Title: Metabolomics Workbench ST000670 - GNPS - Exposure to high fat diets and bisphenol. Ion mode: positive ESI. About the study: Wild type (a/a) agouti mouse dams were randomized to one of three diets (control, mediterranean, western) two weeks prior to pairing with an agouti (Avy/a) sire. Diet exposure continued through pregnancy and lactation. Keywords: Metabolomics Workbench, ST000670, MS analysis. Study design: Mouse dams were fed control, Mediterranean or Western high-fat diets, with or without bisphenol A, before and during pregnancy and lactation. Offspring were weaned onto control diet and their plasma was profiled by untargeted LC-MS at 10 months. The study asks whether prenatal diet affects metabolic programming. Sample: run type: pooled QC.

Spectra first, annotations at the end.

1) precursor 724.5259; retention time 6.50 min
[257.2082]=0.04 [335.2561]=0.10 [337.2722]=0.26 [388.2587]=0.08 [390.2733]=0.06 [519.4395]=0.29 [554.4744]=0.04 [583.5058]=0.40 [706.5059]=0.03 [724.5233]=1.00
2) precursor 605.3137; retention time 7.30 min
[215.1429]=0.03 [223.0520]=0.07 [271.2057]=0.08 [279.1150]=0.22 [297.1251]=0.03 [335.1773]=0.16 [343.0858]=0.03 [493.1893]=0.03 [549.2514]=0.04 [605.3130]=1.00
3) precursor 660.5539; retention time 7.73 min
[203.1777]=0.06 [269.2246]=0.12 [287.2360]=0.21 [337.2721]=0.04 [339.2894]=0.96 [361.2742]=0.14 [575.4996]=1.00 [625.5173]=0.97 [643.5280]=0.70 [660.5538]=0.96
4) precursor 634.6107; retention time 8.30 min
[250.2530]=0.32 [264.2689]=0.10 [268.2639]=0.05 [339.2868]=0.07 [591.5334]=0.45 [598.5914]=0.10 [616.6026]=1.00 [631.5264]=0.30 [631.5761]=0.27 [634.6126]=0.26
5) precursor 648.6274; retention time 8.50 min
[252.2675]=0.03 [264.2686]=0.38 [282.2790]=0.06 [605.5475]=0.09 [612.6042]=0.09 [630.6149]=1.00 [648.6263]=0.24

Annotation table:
1 (724.5259): Likely formula C41H74NO7P ([M+H]+, ion C41H75NO7P+). Class: Glycerophospholipids.
Fragment ions: 724.5233 precursor | 583.5058 C39H67O3+ | 519.4395 C33H59O4+ | 388.2587 C20H39NO4P+ | 337.2722 C21H37O3+ | 335.2561 C21H35O3+
2 (605.3137): [M+H]+, C33H50O6P2, CC(C)(C)c1ccc(OP2OCC3(CO2)COP(Oc2ccc(C(C)(C)C)cc2C(C)(C)C)OC3)c(C(C)(C)C)c1, Bis (2,4-di-tert-butylphenyl) pentaerythritol diphosphite [level 2].
Fragment ions: 605.3130 precursor | 335.1773 C19H28O3P+ | 271.2057 C19H27O+ | 223.0520 C11H12O3P+ | 215.1429 C15H19O+
3 (660.5539): Fragments are those of a diacylglycerol. Mass fits DG 18:1_20:4, C41H70O5, as [M+NH4]+. Chain lengths come from the fragments; sn-positions and double-bond positions are open.
Fragment ions: 660.5538 precursor | 643.5280 C41H71O5+ | 625.5173 C41H69O4+ | 575.4996 C37H67O4+ | 361.2742 C23H37O3+ | 339.2894 C21H39O3+ | 337.2721 C21H37O3+ | 287.2360 C20H31O+ | 269.2246 C20H29+
4 (634.6107): Likely formula C41H79NO3 ([M+H]+, ion C41H80NO3+). Class: Sphingolipids. Estimated probability 0.92.
Fragment ions: 634.6126 precursor | 616.6026 C41H78NO2+ | 598.5914 C41H76NO+ | 268.2639 C17H34NO+ | 264.2689 C18H34N+ | 250.2530 C17H32N+
5 (648.6274): Cer 18:1;O2/24:1, C42H81NO3, [M+H]+; ceramide by its class-specific fragments.
Fragment ions: 648.6263 precursor | 630.6149 C42H80NO2+ | 612.6042 C42H78NO+ | 282.2790 C18H36NO+ | 264.2686 C18H34N+
